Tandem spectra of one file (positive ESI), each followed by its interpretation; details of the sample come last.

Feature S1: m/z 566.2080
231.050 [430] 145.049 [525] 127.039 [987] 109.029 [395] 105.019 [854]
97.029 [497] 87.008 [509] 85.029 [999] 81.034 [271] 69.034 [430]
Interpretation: C23H36NO15+; most likely C23H32O15 as [M+NH4]+. No structure assigned. Estimated probability 0.98. Energy setting: 27.5.
Peak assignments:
  69.034: C4H5O+
  81.034: C5H5O+
  85.029: C4H5O2+
  87.008: C3H3O3+
  97.029: C5H5O2+
  105.019: C3H5O4+
  109.029: C6H5O2+
  127.039: C6H7O3+
  145.049: C6H9O4+
  231.050: C9H11O7+

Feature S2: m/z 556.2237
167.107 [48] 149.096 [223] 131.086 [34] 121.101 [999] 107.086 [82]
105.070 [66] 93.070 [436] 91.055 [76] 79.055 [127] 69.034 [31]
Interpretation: Formula only (level 4): ion C22H38NO15+; adduct uncertain. Energy setting: 27.5.
Peak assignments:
  79.055: C6H7+
  91.055: C7H7+
  93.070: C7H9+
  105.070: C8H9+
  107.086: C8H11+
  121.101: C9H13+
  149.096: C10H13O+
  167.107: C10H15O2+

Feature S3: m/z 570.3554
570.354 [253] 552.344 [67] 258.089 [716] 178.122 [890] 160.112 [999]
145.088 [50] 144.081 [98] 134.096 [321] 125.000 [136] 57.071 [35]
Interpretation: Tentative composition C30H53NO7P+. Estimated probability 0.56. Energy setting: 27.5.
Peak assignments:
  125.000: C2H6O4P+
  134.096: C9H12N+
  144.081: C10H10N+
  160.112: C11H14N+
  178.122: C11H16NO+
  258.089: C11H17NO4P+
  552.344: C30H51NO6P+ (loss of H2O)
  570.354: C30H53NO7P+ (precursor)

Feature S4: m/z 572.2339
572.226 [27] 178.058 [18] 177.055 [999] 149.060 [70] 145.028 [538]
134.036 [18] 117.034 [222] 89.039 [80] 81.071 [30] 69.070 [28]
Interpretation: Tentative composition C26H38NO13+. Estimated probability 0.89. Energy setting: 27.5.
Peak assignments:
  89.039: C7H5+
  117.034: C8H5O+
  145.028: C9H5O2+
  149.060: C9H9O2+
  177.055: C10H9O3+

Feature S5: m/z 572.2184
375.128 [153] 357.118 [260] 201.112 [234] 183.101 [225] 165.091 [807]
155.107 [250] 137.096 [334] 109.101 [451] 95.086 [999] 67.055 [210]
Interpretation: Tentative composition C22H38NO16+. Estimated probability 0.58. Energy setting: 27.5.
Peak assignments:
  67.055: C5H7+
  95.086: C7H11+
  109.101: C8H13+
  137.096: C9H13O+
  155.107: C9H15O2+
  165.091: C10H13O2+
  183.101: C10H15O3+
  201.112: C10H17O4+
  375.128: C16H23O10+

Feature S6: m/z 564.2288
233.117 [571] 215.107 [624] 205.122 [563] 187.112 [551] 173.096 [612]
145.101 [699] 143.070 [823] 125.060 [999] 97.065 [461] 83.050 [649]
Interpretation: C24H38NO14+; most likely C24H34O14 as [M+NH4]+. No structure assigned. Estimated probability 0.96. Energy setting: 27.5.
Peak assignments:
  83.050: C5H7O+
  97.065: C6H9O+
  125.060: C7H9O2+
  143.070: C7H11O3+
  145.101: C11H13+
  173.096: C12H13O+
  187.112: C13H15O+
  205.122: C13H17O2+
  215.107: C14H15O2+
  233.117: C14H17O3+

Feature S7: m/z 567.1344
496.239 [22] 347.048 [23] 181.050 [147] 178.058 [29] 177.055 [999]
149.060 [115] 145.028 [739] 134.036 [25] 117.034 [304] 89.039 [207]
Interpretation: Tentative composition C25H27O15+. Estimated probability 0.66. Energy setting: 27.5.
Peak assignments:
  89.039: C7H5+
  117.034: C8H5O+
  145.028: C9H5O2+
  149.060: C9H9O2+
  177.055: C10H9O3+
  181.050: C9H9O4+
Ranked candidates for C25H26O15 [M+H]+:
  COc1cc(C=CC(=O)OC(C(=O)O)C(O)C(O)C(OC(=O)c2cc(OC)c(O)c(OC)c2)C(=O)O)ccc1O (in silico) (0.13)
  something else (0.87)

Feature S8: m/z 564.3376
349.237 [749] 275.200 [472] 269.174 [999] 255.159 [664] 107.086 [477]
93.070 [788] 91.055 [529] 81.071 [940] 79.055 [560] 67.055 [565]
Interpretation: C27H50NO11+; most likely C27H46O11 as [M+NH4]+. No structure assigned. Estimated probability 0.95. Energy setting: 27.5.
Peak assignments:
  67.055: C5H7+
  79.055: C6H7+
  81.071: C6H9+
  91.055: C7H7+
  93.070: C7H9+
  107.086: C8H11+
  255.159: C14H23O4+
  269.174: C15H25O4+
  275.200: C18H27O2+

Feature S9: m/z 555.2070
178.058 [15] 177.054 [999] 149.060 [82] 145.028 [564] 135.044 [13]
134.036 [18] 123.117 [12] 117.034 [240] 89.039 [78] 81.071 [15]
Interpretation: Ion formula C26H35O13+; adduct and structure open. Estimated probability 1.00. Energy setting: 27.5.
Peak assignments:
  89.039: C7H5+
  117.034: C8H5O+
  145.028: C9H5O2+
  149.060: C9H9O2+
  177.054: C10H9O3+

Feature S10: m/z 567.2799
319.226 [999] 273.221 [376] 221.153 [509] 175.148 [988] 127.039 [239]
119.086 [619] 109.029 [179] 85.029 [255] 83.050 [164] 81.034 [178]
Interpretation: C29H43O11+; most likely C29H42O11 as [M+H]+. No structure assigned. Estimated probability 0.95. Energy setting: 27.5.
Peak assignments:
  81.034: C5H5O+
  83.050: C5H7O+
  85.029: C4H5O2+
  109.029: C6H5O2+
  119.086: C9H11+
  127.039: C6H7O3+
  175.148: C13H19+
  221.153: C14H21O2+
  273.221: C19H29O+
  319.226: C20H31O3+
Ranked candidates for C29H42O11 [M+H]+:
  C=C1CCC2C(C)(C(=O)OC3OC(COC(=O)CC(=O)O)C(O)C(O)C3O)CCCC2(C)C1CC(=O)C(C)=CC (in silico) (0.13)
  something else (0.87)

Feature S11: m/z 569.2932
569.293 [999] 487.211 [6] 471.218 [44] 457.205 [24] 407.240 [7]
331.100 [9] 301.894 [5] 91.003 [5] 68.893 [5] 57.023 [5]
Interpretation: No annotation. Energy setting: 27.5.

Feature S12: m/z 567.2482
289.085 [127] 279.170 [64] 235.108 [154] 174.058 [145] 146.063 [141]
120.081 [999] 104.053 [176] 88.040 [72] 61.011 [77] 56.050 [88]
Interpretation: Ion formula C26H39N4O8S+; adduct and structure open. Estimated probability 0.99. Energy setting: 27.5.
Peak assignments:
  56.050: C3H6N+
  61.011: C2H5S+
  88.040: C3H6NO2+
  104.053: C4H10NS+
  120.081: C8H10N+
  146.063: C6H12NOS+
  174.058: C7H12NO2S+
  235.108: C12H15N2O3+
  279.170: C15H23N2O3+

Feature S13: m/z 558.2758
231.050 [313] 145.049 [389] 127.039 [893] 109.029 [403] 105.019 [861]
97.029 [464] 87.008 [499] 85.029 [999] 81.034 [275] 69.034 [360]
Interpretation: C23H44NO14+; most likely C23H40O14 as [M+NH4]+. No structure assigned. Estimated probability 0.97. Energy setting: 27.5.
Peak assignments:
  69.034: C4H5O+
  81.034: C5H5O+
  85.029: C4H5O2+
  87.008: C3H3O3+
  97.029: C5H5O2+
  105.019: C3H5O4+
  109.029: C6H5O2+
  127.039: C6H7O3+
  145.049: C6H9O4+
  231.050: C9H11O7+

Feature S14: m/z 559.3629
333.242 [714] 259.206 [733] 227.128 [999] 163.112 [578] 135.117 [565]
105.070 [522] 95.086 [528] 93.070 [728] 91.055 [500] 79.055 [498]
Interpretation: Ion formula C33H51O7+; adduct and structure open. Estimated probability 0.96. Energy setting: 27.5.
Peak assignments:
  79.055: C6H7+
  91.055: C7H7+
  93.070: C7H9+
  95.086: C7H11+
  105.070: C8H9+
  135.117: C10H15+
  163.112: C11H15O+
  227.128: C12H19O4+
  259.206: C18H27O+
  333.242: C21H33O3+

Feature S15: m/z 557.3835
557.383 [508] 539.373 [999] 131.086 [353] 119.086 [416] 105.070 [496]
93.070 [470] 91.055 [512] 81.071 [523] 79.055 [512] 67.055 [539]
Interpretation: Ion formula C34H53O6+; adduct and structure open. Estimated probability 1.00. Energy setting: 27.5.
Peak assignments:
  67.055: C5H7+
  79.055: C6H7+
  81.071: C6H9+
  91.055: C7H7+
  93.070: C7H9+
  105.070: C8H9+
  119.086: C9H11+
  131.086: C10H11+
  539.373: C34H51O5+ (loss of H2O)
  557.383: C34H53O6+ (precursor)

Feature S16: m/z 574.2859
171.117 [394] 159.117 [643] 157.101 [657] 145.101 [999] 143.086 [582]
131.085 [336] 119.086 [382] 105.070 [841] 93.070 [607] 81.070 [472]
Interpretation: C27H44NO12+; most likely C27H40O12 as [M+NH4]+. No structure assigned. Estimated probability 0.78. Energy setting: 27.5.
Peak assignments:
  81.070: C6H9+
  93.070: C7H9+
  105.070: C8H9+
  119.086: C9H11+
  131.085: C10H11+
  143.086: C11H11+
  145.101: C11H13+
  157.101: C12H13+
  159.117: C12H15+
  171.117: C13H15+

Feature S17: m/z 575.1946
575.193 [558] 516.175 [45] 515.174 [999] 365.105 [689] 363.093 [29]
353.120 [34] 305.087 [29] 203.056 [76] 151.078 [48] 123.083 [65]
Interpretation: C23H36NaO15+; most likely C23H36O15 as [M+Na]+. No structure assigned. Likely class: Prenol lipids. Estimated probability 0.98. Energy setting: 27.5.
Peak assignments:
  203.056: C8H11O6+
  365.105: C12H22NaO11+
  515.174: C21H32NaO13+ (loss of C2H4O2)
  575.193: C23H36NaO15+ (precursor)
Ranked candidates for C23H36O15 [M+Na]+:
  CC(=O)OC1(C)CCC2(O)C=COC(OC3OC(COC4OC(CO)C(O)C(O)C4O)C(O)C(O)C3O)C21 (in silico) (0.12)
  CC(=O)OC1(C)CC(O)C2C=COC(OC3OC(COC4OC(CO)C(O)C(O)C4O)C(O)C(O)C3O)C21 (in silico) (0.07)
  something else (0.81)

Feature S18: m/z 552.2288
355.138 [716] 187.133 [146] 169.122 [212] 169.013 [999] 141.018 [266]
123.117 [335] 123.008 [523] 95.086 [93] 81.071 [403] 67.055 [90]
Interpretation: Tentative composition C23H38NO14+. Estimated probability 0.58. Energy setting: 27.5.
Peak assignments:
  67.055: C5H7+
  81.071: C6H9+
  95.086: C7H11+
  123.117: C9H15+
  141.018: C6H5O4+
  169.013: C7H5O5+
  169.122: C10H17O2+
  187.133: C10H19O3+
  355.138: C17H23O8+

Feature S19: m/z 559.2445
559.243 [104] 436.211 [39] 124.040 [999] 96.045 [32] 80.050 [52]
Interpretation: C32H35N2O7+; most likely C32H34N2O7 as [M+H]+. No structure assigned. Likely class: Prenol lipids. Estimated probability 0.97. Energy setting: 27.5.
Peak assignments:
  80.050: C5H6N+
  124.040: C6H6NO2+
  559.243: C32H35N2O7+ (precursor)
Ranked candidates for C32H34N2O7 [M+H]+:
  Scutebarbatine A, CC1=CCCC2C1(C)C(OC(=O)c1cccnc1)C(OC(=O)c1cccnc1)C(C)(O)C2(C)C=CC1=CC(=O)OC1 (0.49)
  something else (0.51)

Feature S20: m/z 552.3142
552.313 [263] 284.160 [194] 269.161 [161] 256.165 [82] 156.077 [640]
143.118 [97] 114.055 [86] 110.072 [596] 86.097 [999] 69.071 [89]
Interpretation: C25H42N7O7+; most likely C25H41N7O7 as [M+H]+. No structure assigned. Likely class: Polypeptides. Estimated probability 0.98. Energy setting: 27.5.
Peak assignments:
  69.071: C5H9+
  86.097: C5H12N+
  110.072: C5H8N3+
  114.055: C5H8NO2+
  143.118: C7H15N2O+
  156.077: C6H10N3O2+
  256.165: C12H22N3O3+
  284.160: C13H22N3O4+
  552.313: C25H42N7O7+ (precursor)

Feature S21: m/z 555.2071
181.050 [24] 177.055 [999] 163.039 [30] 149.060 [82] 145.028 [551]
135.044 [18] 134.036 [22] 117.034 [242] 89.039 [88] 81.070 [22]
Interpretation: Ion formula C26H35O13+; adduct and structure open. Estimated probability 1.00. Energy setting: 27.5.
Peak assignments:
  89.039: C7H5+
  117.034: C8H5O+
  145.028: C9H5O2+
  149.060: C9H9O2+
  177.055: C10H9O3+

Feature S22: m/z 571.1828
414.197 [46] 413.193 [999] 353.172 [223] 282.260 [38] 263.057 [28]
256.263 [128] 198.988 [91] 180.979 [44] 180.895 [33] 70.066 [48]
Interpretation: No confident match or formula. Energy setting: 27.5.

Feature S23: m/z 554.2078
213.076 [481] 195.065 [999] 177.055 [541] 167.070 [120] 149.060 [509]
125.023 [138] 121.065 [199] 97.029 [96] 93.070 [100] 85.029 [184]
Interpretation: Ion formula C22H36NO15+; adduct and structure open. Estimated probability 1.00. Energy setting: 27.5.
Peak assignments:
  85.029: C4H5O2+
  93.070: C7H9+
  97.029: C5H5O2+
  121.065: C8H9O+
  125.023: C6H5O3+
  149.060: C9H9O2+
  167.070: C9H11O3+
  177.055: C10H9O3+
  195.065: C10H11O4+
  213.076: C10H13O5+

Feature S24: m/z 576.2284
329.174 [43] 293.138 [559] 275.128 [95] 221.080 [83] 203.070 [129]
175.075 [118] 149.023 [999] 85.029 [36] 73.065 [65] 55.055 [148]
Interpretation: C25H38NO14+; most likely C25H34O14 as [M+NH4]+. No structure assigned. Estimated probability 0.96. Energy setting: 27.5.
Peak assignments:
  55.055: C4H7+
  73.065: C4H9O+
  149.023: C8H5O3+
  175.075: C11H11O2+
  203.070: C12H11O3+
  221.080: C12H13O4+
  275.128: C16H19O4+
  293.138: C16H21O5+
  329.174: C20H25O4+

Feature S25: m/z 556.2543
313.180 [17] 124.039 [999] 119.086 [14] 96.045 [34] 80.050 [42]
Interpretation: Ion formula C30H38NO9+; adduct and structure open. Likely class: Prenol lipids. Estimated probability 1.00. Energy setting: 27.5.
Peak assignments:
  80.050: C5H6N+
  124.039: C6H6NO2+

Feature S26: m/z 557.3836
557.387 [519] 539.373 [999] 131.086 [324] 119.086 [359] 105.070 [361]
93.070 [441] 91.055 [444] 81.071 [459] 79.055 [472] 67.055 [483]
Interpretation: Ion formula C34H53O6+; adduct and structure open. Estimated probability 1.00. Energy setting: 27.5.
Peak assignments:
  67.055: C5H7+
  79.055: C6H7+
  81.071: C6H9+
  91.055: C7H7+
  93.070: C7H9+
  105.070: C8H9+
  119.086: C9H11+
  131.086: C10H11+
  539.373: C34H51O5+ (loss of H2O)
  557.387: C34H53O6+ (precursor)

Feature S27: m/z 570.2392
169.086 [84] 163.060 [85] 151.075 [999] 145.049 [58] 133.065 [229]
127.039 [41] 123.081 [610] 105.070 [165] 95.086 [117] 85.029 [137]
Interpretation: C23H40NO15+; most likely C23H36O15 as [M+NH4]+. No structure assigned. Likely class: Prenol lipids. Estimated probability 1.00. Energy setting: 27.5.
Peak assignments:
  85.029: C4H5O2+
  95.086: C7H11+
  105.070: C8H9+
  123.081: C8H11O+
  127.039: C6H7O3+
  133.065: C9H9O+
  145.049: C6H9O4+
  151.075: C9H11O2+
  163.060: C6H11O5+
  169.086: C9H13O3+

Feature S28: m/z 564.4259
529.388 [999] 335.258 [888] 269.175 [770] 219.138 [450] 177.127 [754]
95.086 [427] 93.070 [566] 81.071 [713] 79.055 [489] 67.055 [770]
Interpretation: C33H58NO6+; most likely C33H54O6 as [M+NH4]+. No structure assigned. Estimated probability 0.98. Energy setting: 27.5.
Peak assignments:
  67.055: C5H7+
  79.055: C6H7+
  81.071: C6H9+
  93.070: C7H9+
  95.086: C7H11+
  177.127: C12H17O+
  219.138: C14H19O2+
  269.175: C15H25O4+
  335.258: C21H35O3+
  529.388: C33H53O5+ (loss of H2O + NH3)

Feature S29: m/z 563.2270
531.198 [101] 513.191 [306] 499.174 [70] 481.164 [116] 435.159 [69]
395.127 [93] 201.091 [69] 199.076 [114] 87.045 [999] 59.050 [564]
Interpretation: Not annotated. Energy setting: 27.5.

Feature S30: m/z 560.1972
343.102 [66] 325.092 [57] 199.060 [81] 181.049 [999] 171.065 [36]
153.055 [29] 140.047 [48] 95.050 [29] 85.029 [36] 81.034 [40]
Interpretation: C24H34NO14+; most likely C24H30O14 as [M+NH4]+. No structure assigned. Likely class: Tannins. Estimated probability 0.99. Energy setting: 27.5.
Peak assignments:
  81.034: C5H5O+
  181.049: C9H9O4+
  199.060: C9H11O5+
  325.092: C15H17O8+
  343.102: C15H19O9+
Ranked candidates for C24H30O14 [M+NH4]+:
  COc1cc(C(=O)OCC2OC(OC3OC=CC4(O)C(O)C5OC5(C)C34)C(O)C(O)C2O)cc(OC)c1O (in silico) (0.08)
  COc1cc(C(=O)OCC2OC(OC3OC=CC4C(O)C5OC5(CO)C34)C(O)C(O)C2O)cc(OC)c1O (in silico) (0.06)
  COc1cc(C(=O)OCC2OC(OCC(O)C(O)c3ccc(O)c(O)c3)C(O)C(O)C2O)cc(OC)c1O (in silico) (0.03)
  COc1cc(C(=O)OCC2OC(Oc3c(OC)cc(CO)c(O)c3OC)C(O)C(O)C2O)cc(OC)c1O (in silico) (0.03)
  something else (0.80)

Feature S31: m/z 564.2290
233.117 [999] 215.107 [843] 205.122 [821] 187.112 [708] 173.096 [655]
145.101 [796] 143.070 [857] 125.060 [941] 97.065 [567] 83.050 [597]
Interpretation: C24H38NO14+; most likely C24H34O14 as [M+NH4]+. No structure assigned. Estimated probability 0.96. Energy setting: 27.5.
Peak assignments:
  83.050: C5H7O+
  97.065: C6H9O+
  125.060: C7H9O2+
  143.070: C7H11O3+
  145.101: C11H13+
  173.096: C12H13O+
  187.112: C13H15O+
  205.122: C13H17O2+
  215.107: C14H15O2+
  233.117: C14H17O3+

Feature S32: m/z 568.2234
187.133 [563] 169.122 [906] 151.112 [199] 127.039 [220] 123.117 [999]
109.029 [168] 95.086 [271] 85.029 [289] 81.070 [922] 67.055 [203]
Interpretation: Tentative composition C23H38NO15+. Estimated probability 0.58. Energy setting: 27.5.
Peak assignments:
  67.055: C5H7+
  81.070: C6H9+
  85.029: C4H5O2+
  95.086: C7H11+
  109.029: C6H5O2+
  123.117: C9H15+
  127.039: C6H7O3+
  151.112: C10H15O+
  169.122: C10H17O2+
  187.133: C10H19O3+

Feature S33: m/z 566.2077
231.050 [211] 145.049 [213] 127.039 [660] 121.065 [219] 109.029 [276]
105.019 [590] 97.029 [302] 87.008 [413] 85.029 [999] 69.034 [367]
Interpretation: C23H36NO15+; most likely C23H32O15 as [M+NH4]+. No structure assigned. Estimated probability 0.99. Energy setting: 27.5.
Peak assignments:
  69.034: C4H5O+
  85.029: C4H5O2+
  87.008: C3H3O3+
  97.029: C5H5O2+
  105.019: C3H5O4+
  109.029: C6H5O2+
  121.065: C8H9O+
  127.039: C6H7O3+
  145.049: C6H9O4+
  231.050: C9H11O7+

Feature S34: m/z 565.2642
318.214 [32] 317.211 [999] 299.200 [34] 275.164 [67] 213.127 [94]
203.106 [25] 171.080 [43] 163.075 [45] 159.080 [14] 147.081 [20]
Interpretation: Tentative composition C29H41O11+. Estimated probability 0.81. Energy setting: 27.5.
Peak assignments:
  163.075: C10H11O2+
  171.080: C12H11O+
  213.127: C15H17O+
  275.164: C17H23O3+
  317.211: C20H29O3+

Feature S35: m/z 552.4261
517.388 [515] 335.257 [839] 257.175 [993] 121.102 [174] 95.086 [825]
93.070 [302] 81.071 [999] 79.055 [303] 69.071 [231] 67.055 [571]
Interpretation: C32H58NO6+; most likely C32H54O6 as [M+NH4]+. No structure assigned. Likely class: Glycerolipids. Estimated probability 0.99. Energy setting: 27.5.
Peak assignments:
  67.055: C5H7+
  69.071: C5H9+
  79.055: C6H7+
  81.071: C6H9+
  93.070: C7H9+
  95.086: C7H11+
  121.102: C9H13+
  257.175: C14H25O4+
  335.257: C21H35O3+
  517.388: C32H53O5+ (loss of H2O + NH3)

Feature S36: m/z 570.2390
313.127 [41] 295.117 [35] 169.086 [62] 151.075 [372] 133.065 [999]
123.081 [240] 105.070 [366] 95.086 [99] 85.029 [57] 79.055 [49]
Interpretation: C23H40NO15+; most likely C23H36O15 as [M+NH4]+. No structure assigned. Likely class: Prenol lipids. Estimated probability 1.00. Energy setting: 27.5.
Peak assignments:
  79.055: C6H7+
  85.029: C4H5O2+
  95.086: C7H11+
  105.070: C8H9+
  123.081: C8H11O+
  133.065: C9H9O+
  151.075: C9H11O2+
  169.086: C9H13O3+

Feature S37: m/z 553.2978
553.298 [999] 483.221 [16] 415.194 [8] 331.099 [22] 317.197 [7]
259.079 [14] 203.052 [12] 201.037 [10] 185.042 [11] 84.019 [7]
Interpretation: C27H46NaO10+; most likely C27H46O10 as [M+Na]+. No structure assigned. Estimated probability 0.94. Energy setting: 27.5.
Peak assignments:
  185.042: C6H10NaO5+
  201.037: C6H10NaO6+
  203.052: C6H12NaO6+
  259.079: C9H16NaO7+
  317.197: C16H29O6+
  331.099: C12H20NaO9+
  415.194: C18H32NaO9+
  483.221: C22H36NaO10+ (loss of C5H10)
  553.298: C27H46NaO10+ (precursor)

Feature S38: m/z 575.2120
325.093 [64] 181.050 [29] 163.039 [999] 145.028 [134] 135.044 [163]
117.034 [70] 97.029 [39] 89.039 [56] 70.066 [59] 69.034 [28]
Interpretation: Ion formula C29H35O12+; adduct and structure open. Estimated probability 0.94. Energy setting: 27.5.
Peak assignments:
  89.039: C7H5+
  117.034: C8H5O+
  135.044: C8H7O2+
  145.028: C9H5O2+
  163.039: C9H7O3+
  325.093: C15H17O8+

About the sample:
Species named by the depositors: Leonurus japonicus
Mass spectrometer: Q Exactive
Dataset: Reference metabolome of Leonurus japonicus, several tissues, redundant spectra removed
